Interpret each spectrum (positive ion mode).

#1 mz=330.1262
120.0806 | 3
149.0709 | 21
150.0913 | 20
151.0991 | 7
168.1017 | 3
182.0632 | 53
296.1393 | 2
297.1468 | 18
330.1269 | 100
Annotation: Neutral formula C17H19N3O2S ([M+H]+); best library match Ufiprazole, SMILES COc1ccc2nc(SCc3ncc(C)c(OC)c3C)[nH]c2c1. (Benzimidazoles). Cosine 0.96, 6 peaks. RT 201 s.
Peak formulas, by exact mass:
- 149.0709 = C8H9N2O+ from *c1nc2ccc(OC)cc2[nH]1
- 150.0913 = C9H12NO+ from *Cc1ncc(C)c(OC)c1C
- 151.0991 = C9H13NO+•
- 168.1017 = C9H14NO2+
- 182.0632 = C9H12NOS+ from *SCc1ncc(C)c(OC)c1C
- 297.1468 = C17H19N3O2+•
- 330.1269 = C17H20N3O2S+ precursor

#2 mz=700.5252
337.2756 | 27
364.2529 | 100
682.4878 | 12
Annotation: Ion formula C39H75NO7P+; adduct and structure open. Likely class: Glycerophospholipids. Estimated probability 0.99. RT 1225 s.
Peak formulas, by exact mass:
- 337.2756 = C24H35N+•

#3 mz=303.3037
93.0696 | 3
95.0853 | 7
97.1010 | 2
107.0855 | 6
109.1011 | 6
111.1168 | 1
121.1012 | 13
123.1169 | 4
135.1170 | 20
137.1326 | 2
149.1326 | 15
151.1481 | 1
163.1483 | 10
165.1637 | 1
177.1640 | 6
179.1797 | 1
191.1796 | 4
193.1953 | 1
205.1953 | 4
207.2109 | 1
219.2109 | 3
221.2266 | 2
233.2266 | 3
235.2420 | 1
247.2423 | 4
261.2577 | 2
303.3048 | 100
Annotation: Ion formula C22H39+; adduct and structure open. Estimated probability 1.00. RT 828 s.
Peak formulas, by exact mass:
- 93.0696 = C7H9+
- 95.0853 = C7H11+
- 97.1010 = C7H13+
- 107.0855 = C8H11+
- 109.1011 = C8H13+
- 111.1168 = C8H15+
- 121.1012 = C9H13+
- 123.1169 = C9H15+
- 135.1170 = C10H15+
- 137.1326 = C10H17+
- 149.1326 = C11H17+
- 151.1481 = C11H19+
- 163.1483 = C12H19+
- 165.1637 = C12H21+
- 177.1640 = C13H21+
- 179.1797 = C13H23+
- 191.1796 = C14H23+
- 193.1953 = C14H25+
- 205.1953 = C15H25+ (C7H14 lost)
- 207.2109 = C15H27+ (C7H12 lost)
- 219.2109 = C16H27+ (C6H12 lost)
- 221.2266 = C16H29+ (C6H10 lost)
- 233.2266 = C17H29+ (C5H10 lost)
- 247.2423 = C18H31+ (C4H8 lost)
- 261.2577 = C19H33+ (C3H6 lost)
- 303.3048 = C22H39+ precursor

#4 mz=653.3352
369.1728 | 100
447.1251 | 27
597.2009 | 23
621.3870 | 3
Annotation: C36H42FN8O3+ fits the precursor and fragments; [M+H]+ of C36H41FN8O3. Structure not assigned. RT 591 s.
Peak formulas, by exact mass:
- 447.1251 = C29H18FNO3+•

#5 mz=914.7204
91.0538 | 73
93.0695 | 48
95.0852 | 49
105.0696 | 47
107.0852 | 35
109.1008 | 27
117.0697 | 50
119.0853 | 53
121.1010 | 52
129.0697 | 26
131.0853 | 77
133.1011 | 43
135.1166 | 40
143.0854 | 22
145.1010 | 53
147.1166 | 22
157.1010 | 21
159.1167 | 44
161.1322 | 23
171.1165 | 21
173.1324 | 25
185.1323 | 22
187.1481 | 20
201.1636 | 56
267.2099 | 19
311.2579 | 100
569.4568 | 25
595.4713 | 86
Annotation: Level 3: TG 56:11 | C59H92O6 | [M+NH4]+. RT 1530 s.
Peak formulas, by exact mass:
- 91.0538 = C7H7+
- 93.0695 = C7H9+
- 95.0852 = C7H11+
- 105.0696 = C8H9+
- 107.0852 = C8H11+
- 109.1008 = C8H13+
- 117.0697 = C9H9+
- 119.0853 = C9H11+
- 121.1010 = C9H13+
- 129.0697 = C10H9+
- 131.0853 = C10H11+
- 133.1011 = C10H13+
- 135.1166 = C10H15+
- 143.0854 = C11H11+
- 145.1010 = C11H13+
- 147.1166 = C11H15+
- 157.1010 = C12H13+
- 159.1167 = C12H15+
- 161.1322 = C12H17+
- 171.1165 = C13H15+
- 173.1324 = C13H17+
- 185.1323 = C14H17+
- 187.1481 = C14H19+
- 201.1636 = C15H21+
- 267.2099 = C20H27+
- 311.2579 = C19H35O3+
- 569.4568 = C37H61O4+
- 595.4713 = C39H63O4+

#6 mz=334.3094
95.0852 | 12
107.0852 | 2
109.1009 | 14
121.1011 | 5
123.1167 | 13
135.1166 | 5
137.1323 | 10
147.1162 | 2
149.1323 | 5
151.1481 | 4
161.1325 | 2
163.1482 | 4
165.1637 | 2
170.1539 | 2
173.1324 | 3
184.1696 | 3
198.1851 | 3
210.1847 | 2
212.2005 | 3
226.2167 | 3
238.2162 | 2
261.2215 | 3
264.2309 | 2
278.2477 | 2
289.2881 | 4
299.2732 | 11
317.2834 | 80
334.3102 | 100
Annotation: Ion formula C22H40NO+; adduct and structure open. Estimated probability 1.00. RT 634 s.
Peak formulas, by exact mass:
- 95.0852 = C7H11+
- 109.1009 = C8H13+
- 121.1011 = C9H13+
- 123.1167 = C9H15+
- 135.1166 = C10H15+
- 137.1323 = C10H17+
- 149.1323 = C11H17+
- 151.1481 = C11H19+
- 163.1482 = C12H19+
- 198.1851 = C12H24NO+
- 289.2881 = C21H37+ (CH3NO lost)
- 299.2732 = C22H35+ (H2O + NH3 lost)
- 317.2834 = C22H37O+ (NH3 lost)
- 334.3102 = C22H40NO+ precursor

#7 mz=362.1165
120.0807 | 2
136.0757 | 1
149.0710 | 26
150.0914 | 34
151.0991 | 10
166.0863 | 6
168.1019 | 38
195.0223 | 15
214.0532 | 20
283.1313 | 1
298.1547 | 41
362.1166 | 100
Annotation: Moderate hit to Omeprazole sulfone, COc1ccc2[nH]c(S(=O)(=O)Cc3ncc(C)c(OC)c3C)nc2c1; C17H19N3O4S as [M+H]+. The formula is firmer than the structure. Class: Organoheterocyclic compounds > Benzimidazoles. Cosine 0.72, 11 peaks. RT 171 s.
Peak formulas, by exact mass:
- 120.0807 = C8H10N+
- 136.0757 = C8H10NO+
- 149.0710 = C8H9N2O+
- 150.0914 = C9H12NO+
- 151.0991 = C9H13NO+•
- 166.0863 = C9H12NO2+
- 168.1019 = C9H14NO2+
- 214.0532 = C9H12NO3S+
- 298.1547 = C17H20N3O2+ (O2S lost)
- 362.1166 = C17H20N3O4S+ precursor

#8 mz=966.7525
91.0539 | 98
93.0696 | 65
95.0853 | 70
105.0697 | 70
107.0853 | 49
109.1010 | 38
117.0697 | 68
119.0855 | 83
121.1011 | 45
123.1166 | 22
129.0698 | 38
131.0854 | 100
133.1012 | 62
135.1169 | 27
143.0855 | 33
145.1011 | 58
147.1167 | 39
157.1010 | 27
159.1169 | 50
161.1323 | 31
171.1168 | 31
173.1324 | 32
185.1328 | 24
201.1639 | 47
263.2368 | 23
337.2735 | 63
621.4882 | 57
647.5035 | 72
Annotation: Level 3: TG 60:13 | C63H96O6 | [M+NH4]+. RT 1548 s.
Peak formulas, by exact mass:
- 91.0539 = C7H7+
- 93.0696 = C7H9+
- 95.0853 = C7H11+
- 105.0697 = C8H9+
- 107.0853 = C8H11+
- 109.1010 = C8H13+
- 117.0697 = C9H9+
- 119.0855 = C9H11+
- 121.1011 = C9H13+
- 123.1166 = C9H15+
- 129.0698 = C10H9+
- 131.0854 = C10H11+
- 133.1012 = C10H13+
- 135.1169 = C10H15+
- 143.0855 = C11H11+
- 145.1011 = C11H13+
- 147.1167 = C11H15+
- 157.1010 = C12H13+
- 159.1169 = C12H15+
- 161.1323 = C12H17+
- 171.1168 = C13H15+
- 173.1324 = C13H17+
- 185.1328 = C14H17+
- 201.1639 = C15H21+
- 263.2368 = C18H31O+
- 337.2735 = C21H37O3+
- 621.4882 = C41H65O4+
- 647.5035 = C43H67O4+

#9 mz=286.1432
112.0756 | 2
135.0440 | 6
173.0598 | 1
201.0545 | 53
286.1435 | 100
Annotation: Ion formula C17H20NO3+; adduct and structure open. Likely class: Benzodioxoles. Estimated probability 1.00. RT 235 s.
Peak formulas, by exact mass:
- 112.0756 = C6H10NO+
- 135.0440 = C8H7O2+
- 201.0545 = C12H9O3+ (C5H11N lost)
- 286.1435 = C17H20NO3+ precursor

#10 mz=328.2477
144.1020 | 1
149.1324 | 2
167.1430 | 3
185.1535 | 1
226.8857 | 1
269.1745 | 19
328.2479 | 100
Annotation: Ion formula C18H34NO4+; adduct and structure open. Likely class: Fatty Acyls. Estimated probability 1.00. RT 201 s.
Peak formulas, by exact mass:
- 144.1020 = C7H14NO2+
- 149.1324 = C11H17+
- 167.1430 = C11H19O+
- 269.1745 = C15H25O4+ (C3H9N lost)
- 328.2479 = C18H34NO4+ precursor

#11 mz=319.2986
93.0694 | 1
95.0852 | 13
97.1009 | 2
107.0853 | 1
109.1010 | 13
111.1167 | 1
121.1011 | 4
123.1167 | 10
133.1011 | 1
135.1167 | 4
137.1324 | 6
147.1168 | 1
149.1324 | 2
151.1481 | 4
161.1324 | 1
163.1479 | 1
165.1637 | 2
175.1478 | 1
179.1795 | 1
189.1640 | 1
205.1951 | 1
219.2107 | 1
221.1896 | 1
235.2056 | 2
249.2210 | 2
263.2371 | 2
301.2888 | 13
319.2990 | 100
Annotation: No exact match. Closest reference: FA 18:2 ([M+H-H2O]+ 263.2369), shifted by +56.0626 (+C4H8). 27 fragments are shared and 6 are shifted. Ion formula C22H39O+. Reads as C4H8 more (longer chain). The link is tentative. RT 718 s.
Peak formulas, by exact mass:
- 93.0694 = C7H9+
- 95.0852 = C7H11+
- 97.1009 = C7H13+
- 107.0853 = C8H11+
- 109.1010 = C8H13+
- 111.1167 = C8H15+
- 121.1011 = C9H13+
- 123.1167 = C9H15+
- 133.1011 = C10H13+
- 135.1167 = C10H15+
- 137.1324 = C10H17+
- 147.1168 = C11H15+
- 149.1324 = C11H17+
- 151.1481 = C11H19+
- 161.1324 = C12H17+
- 163.1479 = C12H19+
- 165.1637 = C12H21+
- 175.1478 = C13H19+
- 179.1795 = C13H23+
- 189.1640 = C14H21+
- 205.1951 = C15H25+
- 219.2107 = C16H27+
- 235.2056 = C16H27O+ (C6H12 lost)
- 263.2371 = C18H31O+ (C4H8 lost)
- 301.2888 = C22H37+ (H2O lost)
- 319.2990 = C22H39O+ precursor

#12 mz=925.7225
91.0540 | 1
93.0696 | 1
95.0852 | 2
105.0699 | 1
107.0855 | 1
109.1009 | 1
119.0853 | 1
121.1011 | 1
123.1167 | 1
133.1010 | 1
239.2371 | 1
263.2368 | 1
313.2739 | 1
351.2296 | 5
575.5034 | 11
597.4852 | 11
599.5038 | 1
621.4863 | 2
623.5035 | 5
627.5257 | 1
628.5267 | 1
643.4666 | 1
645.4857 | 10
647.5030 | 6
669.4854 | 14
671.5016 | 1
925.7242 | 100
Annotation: C59H98NaO6+; most likely C59H98O6 as [M+Na]+. No structure assigned. Likely class: Glycerolipids. Estimated probability 0.96. RT 1613 s.
Peak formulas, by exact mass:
- 91.0540 = C7H7+
- 93.0696 = C7H9+
- 95.0852 = C7H11+
- 105.0699 = C8H9+
- 109.1009 = C8H13+
- 119.0853 = C9H11+
- 121.1011 = C9H13+
- 123.1167 = C9H15+
- 133.1010 = C10H13+
- 239.2371 = C16H31O+
- 263.2368 = C18H31O+
- 351.2296 = C22H32NaO2+
- 575.5034 = C37H67O4+
- 599.5038 = C39H67O4+
- 623.5035 = C41H67O4+
- 643.4666 = C41H64NaO4+
- 647.5030 = C43H67O4+
- 669.4854 = C43H66NaO4+
- 925.7242 = C59H98NaO6+ precursor

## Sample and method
Organism: Homo sapiens
Acquired on: LTQ Velos ETD
Material: blood plasma
Clinical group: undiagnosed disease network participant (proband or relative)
Method: LC-MS/MS lipidomics positive mode
Project: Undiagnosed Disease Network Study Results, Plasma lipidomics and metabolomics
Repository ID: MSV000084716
